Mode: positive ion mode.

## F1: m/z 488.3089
strong (>30%): 72.0811 [C4H10N+] 84.0810 [C5H10N+] 86.0966 [C5H12N+] 129.1027 [C6H13N2O+] 130.0869 [C6H12NO2+] 147.1134 [C6H15N2O2+] 201.1243 [C9H17N2O3+] 229.1187 [C10H17N2O4+] 260.1973 [C12H26N3O3+] 488.3086 [C22H42N5O7+ (precursor)]
ID: C22H42N5O7+; most likely C22H41N5O7 as [M+H]+. No structure assigned. Class: Polypeptides. RT = 0.7 min

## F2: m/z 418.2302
strong (>30%): 72.0812 [C4H10N+] 86.0966 [C5H12N+] 187.1448 [C9H19N2O2+] 204.0985 [C7H14N3O4+]
medium (5-30%): 70.0655 [C4H8N+] 87.0555 [C3H7N2O+] 110.0716 [C5H8N3+] 170.0453 [C7H8NO4+] 187.0720 [C7H11N2O4+] 215.1395 [C10H19N2O3+]
ID: C17H32N5O7+; most likely C17H31N5O7 as [M+H]+. No structure assigned. Class: Polypeptides. RT = 0.8 min.
Possible structures for C17H31N5O7 [M+H]+ (probability): CC(C)CC(NC(=O)C(N)C(C)O)C(=O)NC(CC(N)=O)C(=O)NC(C)C(=O)O (in silico) (0.10); CCC(C)C(NC(=O)C(N)C(C)O)C(=O)NC(CC(N)=O)C(=O)NC(C)C(=O)O (in silico) (0.04); not listed (0.86)

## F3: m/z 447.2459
strong (>30%): 72.0812 [C4H10N+] 74.0604 [C3H8NO+] 86.0967 [C5H12N+] 185.1656 [C10H21N2O+] 235.0929 [C8H15N2O6+]
medium (5-30%): 84.0446 [C4H6NO+] 134.0454 [C4H8NO4+] 213.1606 [C11H21N2O2+] 217.0822 [C8H13N2O5+] 330.1665 [C14H24N3O6+ loss of C5H11NO2]
ID: C19H35N4O8+; most likely C19H34N4O8 as [M+H]+. No structure assigned. Class: Polypeptides. RT = 0.9 min

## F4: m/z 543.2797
strong (>30%): 70.0655 [C4H8N+] 86.0966 [C5H12N+] 212.1037 [C9H14N3O3+] 301.1511
medium (5-30%): 167.0819 [C8H11N2O2+] 187.0721 204.0986 [C7H14N3O4+] 215.1395 [C10H19N2O3+] 284.1245 [C12H18N3O5+] 302.1546
ID: C23H39N6O9+; most likely C23H38N6O9 as [M+H]+. No structure assigned. RT = 1.0 min

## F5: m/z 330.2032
strong (>30%): 70.0655 [C4H8N+] 72.0811 [C4H10N+] 86.0966 [C5H12N+] 217.1186 [C9H17N2O4+ loss of C6H11NO]
medium (5-30%): 88.0217 89.0711 [C3H9N2O+] 116.0710 [C5H10NO2+] 183.0772 [C8H11N2O3+ loss of C7H17NO2] 185.1655 [C10H21N2O+ loss of C5H7NO4] 200.1038 [C8H14N3O3+ loss of C7H14O2]
ID: C15H28N3O5+; most likely C15H27N3O5 as [M+H]+. No structure assigned. RT = 1.0 min.
Possible structures for C15H27N3O5 [M+H]+ (probability): Ile-Pro-Thr, CCC(C)C(N)C(=O)N1CCCC1C(=O)NC(C(=O)O)C(C)O (0.10); Leu-Pro-Thr, CC(C)CC(N)C(=O)N1CCCC1C(=O)NC(C(=O)O)C(C)O (0.06); not listed (0.84)

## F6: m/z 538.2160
strong (>30%): 84.0446 [C4H6NO+] 102.0552 [C4H8NO2+] 120.0813 [C8H10N+] 187.0721 [C7H11N2O4+] 205.0978 [C11H13N2O2+] 241.0823 [C10H13N2O5+]
medium (5-30%): 159.0766 [C6H11N2O3+] 177.1029 [C10H13N2O+] 316.1146 [C12H18N3O7+] 334.1403 [C16H20N3O5+]
ID: C23H32N5O10+; most likely C23H31N5O10 as [M+H]+. No structure assigned. Class: Polypeptides. RT = 1.1 min.
Possible structures for C23H31N5O10 [M+H]+ (probability): NC(Cc1ccccc1)C(=O)NCC(=O)NC(CCC(=O)O)C(=O)NC(CCC(=O)O)C(=O)NCC(=O)O (in silico) (0.23); not listed (0.77)

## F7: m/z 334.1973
strong (>30%): 74.0604 [C3H8NO+] 86.0966 [C5H12N+] 130.0869 [C6H12NO2+] 157.0974 [C7H13N2O2+ loss of C7H15NO4] 159.0919 [C10H11N2+ loss of C4H17NO6] 175.1083 [C7H15N2O3+ loss of C7H13NO3] 203.1036 [C8H15N2O4+ loss of C6H13NO2] 317.1138
medium (5-30%): 170.0604 [C11H8NO+ loss of C3H20N2O5] 272.1609 [C12H22N3O4+ loss of C2H6O2]
ID: Composition C14H28N3O6+; not identified further. RT = 1.1 min

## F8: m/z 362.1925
strong (>30%): 72.0812 [C4H10N+] 86.0966 [C5H12N+] 203.1036 [C8H15N2O4+ loss of C7H13NO3] 231.0980 [C9H15N2O5+ loss of C6H13NO2]
medium (5-30%): 74.0604 [C3H8NO+] 132.1026 [C6H14NO2+] 140.0712 [C7H10NO2+] 150.0589 169.0976 [C8H13N2O2+ loss of C7H15NO5] 185.0927 [C8H13N2O3+ loss of C7H15NO4]
ID: C15H28N3O7+; most likely C15H27N3O7 as [M+H]+. No structure assigned. RT = 1.2 min

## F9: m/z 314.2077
strong (>30%): 70.0655 [C4H8N+] 215.1394 [C10H19N2O3+ loss of C5H9NO]
medium (5-30%): 72.0811 [C4H10N+] 84.0810 [C5H10N+] 86.0966 [C5H12N+] 116.0710 [C5H10NO2+ loss of C10H18N2O2] 169.1340 [C9H17N2O+ loss of C6H11NO3] 197.1293 [C10H17N2O2+ loss of C5H11NO2] 216.1430 314.2079 [C15H28N3O4+ (precursor)]
ID: C15H28N3O4+; most likely C15H27N3O4 as [M+H]+. No structure assigned. RT = 1.2 min

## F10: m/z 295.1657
strong (>30%): 86.0966 [C5H12N+]
medium (5-30%): 87.1000 136.0763 [C8H10NO+ loss of C7H13NO3] 182.0819 [C9H12NO3+ loss of C6H11NO] 232.9285 250.9392
weak (<5%): 72.0812 165.0551 [C9H9O3+ loss of C6H14N2O]
ID: Ion formula probably C15H23N2O4+. Class: Carboxylic acids and derivatives. RT = 1.4 min.
Possible structures for C15H22N2O4 [M+H]+ (probability): H-Leu-Tyr-OH, CC(C)CC(N)C(=O)NC(Cc1ccc(O)cc1)C(=O)O (0.15); Ile-Tyr, CCC(C)C(N)C(=O)NC(Cc1ccc(O)cc1)C(=O)O (0.05); not listed (0.80)

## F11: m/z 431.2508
strong (>30%): 72.0811 [C4H10N+] 86.0966 [C5H12N+] 148.0609 [C5H10NO4+] 157.1338 [C8H17N2O+] 185.1291 [C9H17N2O2+] 247.1292 [C10H19N2O5+ loss of C9H16N2O2]
medium (5-30%): 70.0655 [C4H8N+] 122.0717 [C6H8N3+] 248.1329 284.1972 [C14H26N3O3+ loss of C5H9NO4]
ID: C19H35N4O7+; most likely C19H34N4O7 as [M+H]+. No structure assigned. Class: Polypeptides. RT = 1.5 min

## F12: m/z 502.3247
strong (>30%): 70.0655 [C4H8N+] 86.0966 [C5H12N+] 230.1139 [C9H16N3O4+]
medium (5-30%): 72.0811 [C4H10N+] 129.1027 [C6H13N2O+] 147.1132 [C6H15N2O2+] 215.1393 [C10H19N2O3+] 243.1343 [C11H19N2O4+] 260.1971 [C12H26N3O3+] 502.3233 [C23H44N5O7+ (precursor)]
ID: C23H44N5O7+; most likely C23H43N5O7 as [M+H]+. No structure assigned. Class: Polypeptides. RT = 1.6 min.
Possible structures for C23H43N5O7 [M+H]+ (probability): CC(C)CC(N)C(=O)NC(CCC(=O)O)C(=O)NC(CC(C)C)C(=O)NC(CCCCN)C(=O)O (in silico) (0.05); CCC(C)C(N)C(=O)NC(CCC(=O)O)C(=O)NC(C(=O)NC(CCCCN)C(=O)O)C(C)CC (in silico) (0.04); CCC(C)C(NC(=O)C(CCC(=O)O)NC(=O)C(N)CC(C)C)C(=O)NC(CCCCN)C(=O)O (in silico) (0.03); not listed (0.88)

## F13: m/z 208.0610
strong (>30%): 84.9598 162.0551 [C9H8NO2+ loss of CH2O2]
medium (5-30%): 102.9704 125.9867 143.9973 163.0583 190.0504 [C10H8NO3+ loss of H2O]
weak (<5%): 120.9812
ID: C10H10NO4+; most likely C10H9NO4 as [M+H]+. No structure assigned. Class: Indoles and derivatives. RT = 1.6 min.
Possible structures for C10H9NO4 [M+H]+ (probability): 2-(6-hydroxy-2-oxo-1,3-dihydroindol-3-yl)acetic acid, O=C(O)CC1C(=O)Nc2cc(O)ccc21 (0.09); 2-(7-hydroxy-2-oxo-1,3-dihydroindol-3-yl)acetic acid, O=C(O)CC1C(=O)Nc2c(O)cccc21 (0.06); 2-(5-hydroxy-2-oxo-1,3-dihydroindol-3-yl)acetic acid, O=C(O)CC1C(=O)Nc2ccc(O)cc21 (in silico) (0.04); 2-(5,6-dihydroxy-1H-indol-3-yl)acetic acid, O=C(O)Cc1c[nH]c2cc(O)c(O)cc12 (0.03); not listed (0.78)

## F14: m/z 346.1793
strong (>30%): 70.0655 [C4H8N+] 86.0966 [C5H12N+] 104.0530 [C4H10NS+] 157.1337 [C8H17N2O+ loss of C7H11NO3S] 215.1393 [C10H19N2O3+ loss of C5H9NOS]
medium (5-30%): 56.0500 [C3H6N+] 72.0811 [C4H10N+] 185.1291 [C9H17N2O2+ loss of C6H11NO2S] 199.1812 [C11H23N2O+ loss of C4H5NO3S] 346.1799 [C15H28N3O4S+ (precursor)]
ID: C15H28N3O4S+; most likely C15H27N3O4S as [M+H]+. No structure assigned. RT = 1.7 min.
Possible structures for C15H27N3O4S [M+H]+ (probability): Met-Pro-Val, CSCCC(N)C(=O)N1CCCC1C(=O)NC(C(=O)O)C(C)C (0.32); not listed (0.68)

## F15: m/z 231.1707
strong (>30%): 72.0811 [C4H10N+ loss of C7H13NO3] 132.1025 [C6H14NO2+ loss of C5H9NO]
medium (5-30%): 86.0966 [C5H12N+ loss of C6H11NO3]
weak (<5%): 55.0548 [C4H7+ loss of C7H16N2O3] 73.0845 120.0813 133.1058 231.1705 [C11H23N2O3+ (precursor)]
ID: C11H23N2O3+; most likely C11H22N2O3 as [M+H]+. No structure assigned. Class: Carboxylic acids and derivatives. RT = 1.7 min.
Possible structures for C11H22N2O3 [M+H]+ (probability): Valylleucine, CC(C)CC(NC(=O)C(N)C(C)C)C(=O)O (0.08); ValylIsoleucine, CCC(C)C(NC(=O)C(N)C(C)C)C(=O)O (0.05); not listed (0.87)

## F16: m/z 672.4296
strong (>30%): 86.0966 [C5H12N+] 185.1291 [C9H17N2O2+]
medium (5-30%): 70.0655 [C4H8N+] 72.0811 [C4H10N+] 129.1026 [C6H13N2O+] 130.0868 [C6H12NO2+] 147.1133 [C6H15N2O2+] 157.1337 [C8H17N2O+] 258.1449 [C11H20N3O4+] 298.2126 [C15H28N3O3+]
ID: C31H58N7O9+; most likely C31H57N7O9 as [M+H]+. No structure assigned. Class: Carboxylic acids and derivatives. RT = 1.8 min

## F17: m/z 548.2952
strong (>30%): 86.0966 [C5H12N+] 159.1130 [C7H15N2O2+] 187.1083 [C8H15N2O3+] 215.1393 [C10H19N2O3+] 231.0978 [C9H15N2O5+] 243.1343 [C11H19N2O4+]
medium (5-30%): 72.0811 [C4H10N+] 120.0659 [C4H10NO3+] 213.0877 [C9H13N2O4+] 300.1922 [C14H26N3O4+]
ID: C23H42N5O10+; most likely C23H41N5O10 as [M+H]+. No structure assigned. Class: Carboxylic acids and derivatives. RT = 1.9 min.
Possible structures for C23H41N5O10 [M+H]+ (probability): CC(C)CC(NC(=O)C(NC(=O)C(N)CO)C(C)C)C(=O)NC(CCC(=O)O)C(=O)NC(C(=O)O)C(C)O (in silico) (0.14); not listed (0.86)

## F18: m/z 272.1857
strong (>30%): 58.0656 [C3H8N+] 86.0966 [C5H12N+ loss of C9H14O4] 272.1859 [C14H26NO4+ (precursor)]
medium (5-30%): 72.0811 [C4H10N+] 81.0701 [C6H9+ loss of C8H17NO4] 84.0810 [C5H10N+ loss of C9H16O4] 115.0394 [C5H7O3+ loss of C9H19NO] 120.0811 [C8H10N+ loss of C6H16O4] 123.1172 [C9H15+ loss of C5H11NO4] 140.1440 [C9H18N+ loss of C5H8O4]
ID: C14H26NO4+; most likely C14H25NO4 as [M+H]+. No structure assigned. RT = 1.9 min.
Possible structures for C14H25NO4 [M+H]+ (probability): CC1(C)CC(OC(=O)CCCC(=O)O)CC(C)(C)N1 (0.38); COC(=O)CCC(=O)OC1CC(C)(C)NC(C)(C)C1 (0.12); CC(CC(=O)OC1CC(C)(C)NC(C)(C)C1)C(=O)O (0.05); not listed (0.45)

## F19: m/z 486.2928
strong (>30%): 70.0655 [C4H8N+] 215.1394 [C10H19N2O3+]
medium (5-30%): 72.0811 [C4H10N+] 86.0966 [C5H12N+] 157.0974 [C7H13N2O2+] 157.1338 [C8H17N2O+] 185.0927 [C8H13N2O3+] 185.1291 [C9H17N2O2+] 216.1429 302.1714 [C13H24N3O5+ loss of C9H16N2O2]
ID: C22H40N5O7+; most likely C22H39N5O7 as [M+H]+. No structure assigned. Class: Polypeptides. RT = 2.0 min.
Possible structures for C22H39N5O7 [M+H]+ (probability): CC(C)CC(NC(=O)C(C)N)C(=O)NC(CO)C(=O)N1CCCC1C(=O)NC(C(=O)O)C(C)C (in silico) (0.06); CC(C)CC(N)C(=O)NC(C)C(=O)NC(CO)C(=O)N1CCCC1C(=O)NC(C(=O)O)C(C)C (in silico) (0.06); not listed (0.88)

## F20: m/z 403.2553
strong (>30%): 74.0604 [C3H8NO+] 86.0966 [C5H12N+] 215.1393 [C10H19N2O3+ loss of C8H16N2O3] 272.1607 [C12H22N3O4+ loss of C6H13NO2]
medium (5-30%): 132.1024 [C6H14NO2+] 143.1183 [C7H15N2O+] 159.0766 [C6H11N2O3+] 171.1131 [C8H15N2O2+] 233.1498 [C10H21N2O4+ loss of C8H14N2O2] 385.2452 [C18H33N4O5+ loss of H2O]
ID: C18H35N4O6+; most likely C18H34N4O6 as [M+H]+. No structure assigned. Class: Polypeptides. RT = 2.1 min

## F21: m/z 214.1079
strong (>30%): 136.0763 [C8H10NO+ loss of C2H6O3] 154.0866 [C8H12NO2+ loss of C2H4O2] 155.0706 [C8H11O3+ loss of C2H5NO] 165.0550 [C9H9O3+ loss of CH7NO] 196.0976 [C10H14NO3+ loss of H2O]
medium (5-30%): 70.0655 [C4H8N+ loss of C6H8O4] 72.0811 [C4H10N+ loss of C6H6O4] 116.0710 [C5H10NO2+ loss of C5H6O2] 141.0012 168.1022 [C9H14NO2+ loss of CH2O2]
ID: Composition C10H16NO4+; not identified further. RT = 2.1 min

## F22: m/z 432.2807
strong (>30%): 86.0966 89.0598 [C4H9O2+] 133.0864 [C6H13O3+]
medium (5-30%): 70.0655 72.0811 87.0442 [C4H7O2+] 120.0811 177.1125 [C8H17O4+] 415.2541 [C18H39O10+ loss of NH3]
weak (<5%): 90.0631
ID: Composition C18H42NO10+; not identified further. Class: Organooxygen compounds. RT = 2.1 min

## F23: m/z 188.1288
strong (>30%): 110.0967 [C7H12N+ loss of C2H6O3] 138.0919 [C8H12NO+ loss of CH6O2] 156.1021 [C8H14NO2+ loss of CH4O] 170.1178 [C9H16NO2+ loss of H2O]
medium (5-30%): 95.0857 [C7H11+ loss of C2H7NO3] 110.0602 [C6H8NO+ loss of C3H10O2] 125.0314 134.0367 139.0952 140.1076 [C8H14NO+ loss of CH4O2]
ID: C9H18NO3+; most likely C9H17NO3 as [M+H]+. No structure assigned. RT = 2.1 min

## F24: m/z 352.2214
strong (>30%): 70.0655 [C4H8N+] 72.0811 [C4H10N+] 86.0965 [C5H12N+] 120.0812 [C8H10N+] 136.0763 [C8H10NO+] 196.0976 [C10H14NO3+ loss of C6H17N2NaO] 239.1368 [C10H20N2NaO3+ loss of C6H11NO] 335.1611 352.2213 [C16H31N3NaO4+ (precursor)]
medium (5-30%): 84.0810 [C5H10N+]
ID: C16H31N3NaO4+; most likely C16H31N3O4 as [M+Na]+. No structure assigned. RT = 2.1 min

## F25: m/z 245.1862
strong (>30%): 72.0811 [C4H10N+ loss of C8H15NO3] 86.0966 [C5H12N+ loss of C7H13NO3] 146.1180 [C7H16NO2+ loss of C5H9NO]
medium (5-30%): 55.0547 [C4H7+ loss of C8H18N2O3] 147.1213 245.1861 [C12H25N2O3+ (precursor)]
weak (<5%): 73.0844 87.0999 132.1024 [C6H14NO2+ loss of C6H11NO] 185.1655 [C10H21N2O+ loss of C2H4O2]
ID: C12H25N2O3+; most likely C12H24N2O3 as [M+H]+. No structure assigned. Class: Carboxylic acids and derivatives. RT = 2.2 min

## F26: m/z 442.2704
strong (>30%): 72.0811 [C4H10N+] 206.1181 [C12H16NO2+] 442.2704 [C25H36N3O4+ (precursor)]
medium (5-30%): 107.0493 [C7H7O+] 164.0707 [C9H10NO2+] 205.1340 [C12H17N2O+] 207.1215 220.1334 [C13H18NO2+] 276.2073 [C16H26N3O+ loss of C9H10O3] 277.1914 [C16H25N2O2+ loss of C9H11NO2]
ID: C25H36N3O4+; most likely C25H35N3O4 as [M+H]+. No structure assigned. Class: Phenols. RT = 2.3 min.
Possible structures for C25H35N3O4 [M+H]+ (probability): NCCCCN(CCCNC(=O)CCc1ccc(O)cc1)C(=O)CCc1ccc(O)cc1 (in silico) (0.17); O=C(CCc1ccc(O)cc1)NCCCCNCCCNC(=O)CCc1ccc(O)cc1 (in silico) (0.03); not listed (0.80)

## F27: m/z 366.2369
strong (>30%): 253.1525 [C11H22N2NaO3+ loss of C6H11NO] 366.2367 [C17H33N3NaO4+ (precursor)]
medium (5-30%): 70.0655 [C4H8N+] 72.0811 [C4H10N+] 86.0966 [C5H12N+] 110.0716 [C5H8N3+] 120.0812 [C8H10N+] 154.0842 [C6H13NNaO2+] 164.0697 182.0818 [C9H12NO3+ loss of C8H21N2NaO]
ID: C17H33N3NaO4+; most likely C17H33N3O4 as [M+Na]+. No structure assigned. RT = 2.3 min

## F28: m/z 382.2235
strong (>30%): 86.0966 265.1590 [C19H21O+ loss of CH11NO5] 283.1695 [C19H23O2+ loss of CH9NO4] 311.1645 [C20H23O3+ loss of H9NO3] 329.1751 [C20H25O4+ loss of 2 H2O + NH3] 347.1856 [C20H27O5+ loss of H2O + NH3]
medium (5-30%): 70.0655 120.0811 247.1485 [C19H19+ loss of CH13NO6] 266.1624
ID: Composition C20H32NO6+; not identified further. RT = 2.4 min

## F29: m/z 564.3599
strong (>30%): 89.0598 [C4H9O2+] 133.0865 [C6H13O3+]
medium (5-30%): 70.0655 72.0811 86.0966 87.0442 [C4H7O2+] 110.0716 120.0811 136.0764 177.1125 [C8H17O4+]
ID: Composition C24H54NO13+; not identified further. Class: Organooxygen compounds. RT = 2.4 min

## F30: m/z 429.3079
strong (>30%): 72.0811 [C4H10N+] 86.0966 [C5H12N+]
medium (5-30%): 70.0655 [C4H8N+] 120.0811 [C8H10N+] 143.1183 [C7H15N2O+] 171.1494 [C9H19N2O+] 199.1448 [C10H19N2O2+] 229.1548 [C11H21N2O3+] 231.1706 [C11H23N2O3+ loss of C10H18N2O2] 243.1341 [C11H19N2O4+ loss of C10H22N2O]
ID: C21H41N4O5+; most likely C21H40N4O5 as [M+H]+. No structure assigned. RT = 2.4 min

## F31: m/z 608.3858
strong (>30%): 89.0598 [C4H9O2+] 133.0864 [C6H13O3+]
medium (5-30%): 70.0655 72.0811 86.0965 87.0442 [C4H7O2+] 177.1125 [C8H17O4+]
weak (<5%): 110.0716 120.0812 136.0763
ID: Composition C26H58NO14+; not identified further. Class: Organooxygen compounds. RT = 2.4 min

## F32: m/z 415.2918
strong (>30%): 72.0811 [C4H10N+] 86.0966 [C5H12N+]
medium (5-30%): 70.0655 [C4H8N+] 120.0812 [C8H10N+] 143.1183 [C7H15N2O+] 157.1337 [C8H17N2O+] 171.1129 [C8H15N2O2+] 185.1290 [C9H17N2O2+] 185.1653 [C10H21N2O+] 231.1705 [C11H23N2O3+ loss of C9H16N2O2]
ID: C20H39N4O5+; most likely C20H38N4O5 as [M+H]+. No structure assigned. Class: Polypeptides. RT = 2.4 min.
Possible structures for C20H38N4O5 [M+H]+ (probability): CCC(C)C(NC(=O)C(NC(=O)C(NC(=O)C(C)N)C(C)CC)C(C)C)C(=O)O (in silico) (0.07); CCC(C)C(NC(=O)C(C)N)C(=O)NC(C(=O)NC(CC(C)C)C(=O)O)C(C)C (in silico) (0.03); not listed (0.90)

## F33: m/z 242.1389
strong (>30%): 124.0761 [C7H10NO+ loss of C5H10O3] 164.1073 [C10H14NO+ loss of C2H6O3] 192.1024 [C11H14NO2+ loss of CH6O2]
medium (5-30%): 67.0546 [C5H7+ loss of C7H13NO4] 86.0965 [C5H12N+ loss of C7H8O4] 95.0856 [C7H11+ loss of C5H9NO4] 165.1105 193.1061 210.1130 [C11H16NO3+ loss of CH4O] 224.1282 [C12H18NO3+ loss of H2O]
ID: C12H20NO4+; most likely C12H19NO4 as [M+H]+. No structure assigned. RT = 2.5 min

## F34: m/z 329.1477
strong (>30%): 329.1474 [C16H22N2NaO4+ (precursor)]
medium (5-30%): 72.0811 [C4H10N+] 86.0965 [C5H12N+] 191.0559 [C8H10NNaO3+•] 267.1746
weak (<5%): 70.0654 [C4H8N+] 132.0424 [C6H7NNaO+ loss of C10H15NO3] 187.1125 [C13H15O+ loss of C3H7N2NaO3] 204.0640 [C9H11NNaO3+ loss of C7H11NO] 248.1644 [C15H22NO2+ loss of CNNaO2]
ID: Composition C16H22N2NaO4+; not identified further. Another ion of the same compound would help confirm this. RT = 2.5 min

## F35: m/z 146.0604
strong (>30%): 118.0655 [C8H8N+ loss of CO] 146.0605 [C9H8NO+ (precursor)]
medium (5-30%): 84.0446 84.0810 119.0689 123.9648 130.0868
weak (<5%): 81.0145 91.0543 [C7H7+ loss of C2HNO] 130.0504
ID: Composition C9H8NO+; not identified further. Class: Indoles and derivatives. RT = 2.5 min

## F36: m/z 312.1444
strong (>30%): 124.0762 [C7H10NO+ loss of C8H12O5] 166.0866 [C9H12NO2+ loss of C6H10O4]
medium (5-30%): 125.0796 138.0919 [C8H12NO+ loss of C7H10O5] 234.1127 [C13H16NO3+ loss of C2H6O3] 248.1283 [C14H18NO3+ loss of CH2O2 + H2O] 276.1233 [C15H18NO4+ loss of 2 H2O] 294.1338 [C15H20NO5+ loss of H2O] 295.2057 312.1444 [C15H22NO6+ (precursor)]
ID: Composition C15H22NO6+; not identified further. RT = 2.6 min

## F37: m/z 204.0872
strong (>30%): 84.0446 [C4H6NO+ loss of C4H8O4] 126.0555 [C6H8NO2+ loss of C2H6O3] 138.0556 [C7H8NO2+ loss of CH6O3] 139.9828 144.0660 [C6H10NO3+ loss of C2H4O2]
medium (5-30%): 60.0449 [C2H6NO+ loss of C6H8O4] 86.0966 [C5H12N+ loss of C3H2O5] 146.0605 186.0770 [C8H12NO4+ loss of H2O] 188.0712
ID: Composition C8H14NO5+; not identified further. Class: Organooxygen compounds. RT = 2.6 min

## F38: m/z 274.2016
strong (>30%): 102.0552 [C4H8NO2+ loss of C10H20O2] 116.0709 [C5H10NO2+ loss of C9H18O2] 214.1807 [C12H24NO2+ loss of C2H4O2] 274.2016 [C14H28NO4+ (precursor)]
medium (5-30%): 57.0704 [C4H9+] 71.0859 [C5H11+] 84.0446 [C4H6NO+ loss of C10H22O3] 162.0762 [C6H12NO4+ loss of C8H16] 215.1838
weak (<5%): 117.0742
ID: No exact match. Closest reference: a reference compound, CCCCCCCCNC(CC(=O)O)C(=O)O ([M+H]+ 246.1700), shifted by +28.0313 (+C2H4). 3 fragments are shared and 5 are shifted. That gives C14H27NO4 ([M+H]+). The scaffold is a hypothesis. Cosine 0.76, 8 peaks. RT = 2.7 min

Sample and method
Organism: Mus musculus
MS platform: Q Exactive
Preparation in this study: Fecal extracts analysed by untargeted LC-MS/MS on a Q Exactive; raw data converted to mzXML and processed with GNPS and MZmine feature detection.
This injection: material: feces
Study: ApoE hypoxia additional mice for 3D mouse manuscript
Keywords: bile acids, murine
MassIVE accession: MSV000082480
